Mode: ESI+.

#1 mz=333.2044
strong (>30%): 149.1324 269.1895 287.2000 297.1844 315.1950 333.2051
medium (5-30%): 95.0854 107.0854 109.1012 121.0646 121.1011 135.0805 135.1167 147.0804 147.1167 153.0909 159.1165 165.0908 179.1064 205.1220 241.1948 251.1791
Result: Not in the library, but it fragments like Steviol (C=C1CC23CCC4C(C)(C(=O)O)CCCC4(C)C2CCC1(O)C3) offset by +13.9793 = +O -H2. (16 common, 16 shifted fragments) So [M+H]+ of C20H28O4. Likely change: CH2 oxidized to a carbonyl. Treat the relationship as a lead only. It comes off at 343 s.
Annotated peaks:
  333.2051 = C20H29O4+ precursor
  315.1950 = C20H27O3+ (loss of H2O)
  297.1844 = C20H25O2+ (loss of 2 H2O)
  287.2000 = C19H27O2+ (loss of CH2O2)
  269.1895 = C19H25O+ (loss of CH2O2 + H2O)
  241.1948 = C18H25+ (loss of C2H4O4)
  205.1220 = C13H17O2+
  179.1064 = C11H15O2+
  159.1165 = C12H15+
  153.0909 = C9H13O2+
  149.1324 = C11H17+
  147.1167 = C11H15+
  147.0804 = C10H11O+
  135.1167 = C10H15+
  135.0805 = C9H11O+
  121.1011 = C9H13+
  121.0646 = C8H9O+
  109.1012 = C8H13+
  107.0854 = C8H11+
  95.0854 = C7H11+

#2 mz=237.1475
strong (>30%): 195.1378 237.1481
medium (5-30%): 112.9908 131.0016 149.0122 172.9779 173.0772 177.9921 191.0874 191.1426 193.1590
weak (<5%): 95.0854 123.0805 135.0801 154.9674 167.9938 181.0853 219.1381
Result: Ion formula C14H21O3+; adduct and structure open. Confidence 0.99. It comes off at 344 s.
Annotated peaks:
  237.1481 = C14H21O3+ precursor
  219.1381 = C14H19O2+ (loss of H2O)
  195.1378 = C12H19O2+ (loss of C2H2O)
  193.1590 = C13H21O+ (loss of CO2)
  191.1426 = C13H19O+ (loss of CH2O2)
  181.0853 = C10H13O3+ (loss of C4H8)
  135.0801 = C9H11O+
  123.0805 = C8H11O+
  95.0854 = C7H11+

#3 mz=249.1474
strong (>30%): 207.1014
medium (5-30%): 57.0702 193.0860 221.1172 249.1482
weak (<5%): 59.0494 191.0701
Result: Ion formula C15H21O3+; adduct and structure open. Confidence 1.00. It comes off at 341 s.
Annotated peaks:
  249.1482 = C15H21O3+ precursor
  221.1172 = C13H17O3+ (loss of C2H4)
  207.1014 = C12H15O3+ (loss of C3H6)
  193.0860 = C11H13O3+ (loss of C4H8)
  57.0702 = C4H9+

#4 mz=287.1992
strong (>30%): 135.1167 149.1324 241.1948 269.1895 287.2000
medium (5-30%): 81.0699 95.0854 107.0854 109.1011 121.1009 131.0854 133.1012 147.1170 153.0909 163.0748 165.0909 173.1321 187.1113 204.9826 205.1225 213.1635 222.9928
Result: Ion formula C19H27O2+; adduct and structure open. Confidence 1.00. May be an in-source fragment of scan 1. It comes off at 344 s.
Annotated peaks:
  287.2000 = C19H27O2+ precursor
  269.1895 = C19H25O+ (loss of H2O)
  241.1948 = C18H25+ (loss of CH2O2)
  213.1635 = C16H21+ (loss of C3H6O2)
  205.1225 = C13H17O2+ (loss of C6H10)
  187.1113 = C13H15O+
  173.1321 = C13H17+
  165.0909 = C10H13O2+
  163.0748 = C10H11O2+
  153.0909 = C9H13O2+
  149.1324 = C11H17+
  147.1170 = C11H15+
  135.1167 = C10H15+
  133.1012 = C10H13+
  131.0854 = C10H11+
  121.1009 = C9H13+
  109.1011 = C8H13+
  107.0854 = C8H11+
  95.0854 = C7H11+
  81.0699 = C6H9+

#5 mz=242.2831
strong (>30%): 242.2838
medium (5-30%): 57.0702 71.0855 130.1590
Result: Ion formula C16H36N+; adduct and structure open. Confidence 1.00. It comes off at 339 s.
Annotated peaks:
  242.2838 = C16H36N+ precursor
  130.1590 = C8H20N+
  71.0855 = C5H11+
  57.0702 = C4H9+

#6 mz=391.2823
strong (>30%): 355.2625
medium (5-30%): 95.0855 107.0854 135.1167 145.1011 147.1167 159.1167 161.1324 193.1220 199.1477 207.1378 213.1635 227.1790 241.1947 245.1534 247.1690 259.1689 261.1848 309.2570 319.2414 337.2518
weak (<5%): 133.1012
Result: [M+H-H2O]+, C24H40O5, CC(CCC(=O)O)C1CCC2C3C(O)CC4CC(O)CCC4(C)C3CC(O)C12C, cholic acid [level 2] The isomer 1,3,12-Trihydroxycholan-24-oic acid (CC(CCC(=O)O)C1CCC2C3CCC4CC(O)CC(O)C4(C)C3CC(O)C12C) fits about as well. It comes off at 338 s.
Annotated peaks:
  355.2625 = C24H35O2+ (loss of 2 H2O)
  337.2518 = C24H33O+ (loss of 3 H2O)
  319.2414 = C24H31+ (loss of H8O4)
  309.2570 = C23H33+ (loss of CH6O4)
  259.1689 = C17H23O2+
  247.1690 = C16H23O2+
  245.1534 = C16H21O2+
  241.1947 = C18H25+
  227.1790 = C17H23+
  213.1635 = C16H21+
  207.1378 = C13H19O2+
  199.1477 = C15H19+
  193.1220 = C12H17O2+
  161.1324 = C12H17+
  159.1167 = C12H15+
  147.1167 = C11H15+
  145.1011 = C11H13+
  135.1167 = C10H15+
  133.1012 = C10H13+
  107.0854 = C8H11+
  95.0855 = C7H11+

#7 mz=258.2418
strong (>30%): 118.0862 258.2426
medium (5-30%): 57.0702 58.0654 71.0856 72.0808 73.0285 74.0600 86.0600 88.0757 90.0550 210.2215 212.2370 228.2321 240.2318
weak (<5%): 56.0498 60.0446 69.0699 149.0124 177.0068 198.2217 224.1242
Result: Ion formula C15H32NO2+; adduct and structure open. Confidence 0.98. It comes off at 337 s.
Annotated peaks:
  258.2426 = C15H32NO2+ precursor
  240.2318 = C15H30NO+ (loss of H2O)
  228.2321 = C14H30NO+ (loss of CH2O)
  212.2370 = C14H30N+ (loss of CH2O2)
  210.2215 = C14H28N+ (loss of CH4O2)
  198.2217 = C13H28N+ (loss of C2H4O2)
  118.0862 = C5H12NO2+
  90.0550 = C3H8NO2+
  88.0757 = C4H10NO+
  86.0600 = C4H8NO+
  74.0600 = C3H8NO+
  73.0285 = C3H5O2+
  72.0808 = C4H10N+
  71.0856 = C5H11+
  69.0699 = C5H9+
  60.0446 = C2H6NO+
  58.0654 = C3H8N+
  57.0702 = C4H9+
  56.0498 = C3H6N+

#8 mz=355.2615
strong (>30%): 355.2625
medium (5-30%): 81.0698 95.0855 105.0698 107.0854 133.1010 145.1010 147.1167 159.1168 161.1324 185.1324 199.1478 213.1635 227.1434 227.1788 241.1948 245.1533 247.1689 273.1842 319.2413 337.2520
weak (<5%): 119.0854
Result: Ion formula C24H35O2+; adduct and structure open. Likely class: Steroids and steroid derivatives. Confidence 1.00. It comes off at 338 s.
Annotated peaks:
  355.2625 = C24H35O2+ precursor
  337.2520 = C24H33O+ (loss of H2O)
  319.2413 = C24H31+ (loss of 2 H2O)
  273.1842 = C18H25O2+ (loss of C6H10)
  247.1689 = C16H23O2+
  245.1533 = C16H21O2+
  241.1948 = C18H25+
  227.1788 = C17H23+
  227.1434 = C16H19O+
  213.1635 = C16H21+
  199.1478 = C15H19+
  185.1324 = C14H17+
  161.1324 = C12H17+
  159.1168 = C12H15+
  147.1167 = C11H15+
  145.1010 = C11H13+
  133.1010 = C10H13+
  119.0854 = C9H11+
  107.0854 = C8H11+
  105.0698 = C8H9+
  95.0855 = C7H11+
  81.0698 = C6H9+

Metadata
Organism or sample type: Nasua nasua
Mass spectrometer: Q Exactive
Preparation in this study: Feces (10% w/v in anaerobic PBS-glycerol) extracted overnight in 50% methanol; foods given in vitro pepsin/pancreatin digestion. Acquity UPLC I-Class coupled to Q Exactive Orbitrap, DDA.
Extract: 50% methanol
Method: LC-MS/MS, Q Exactive, DDA
Material: feces
Study: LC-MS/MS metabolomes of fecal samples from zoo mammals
Keywords: Feces
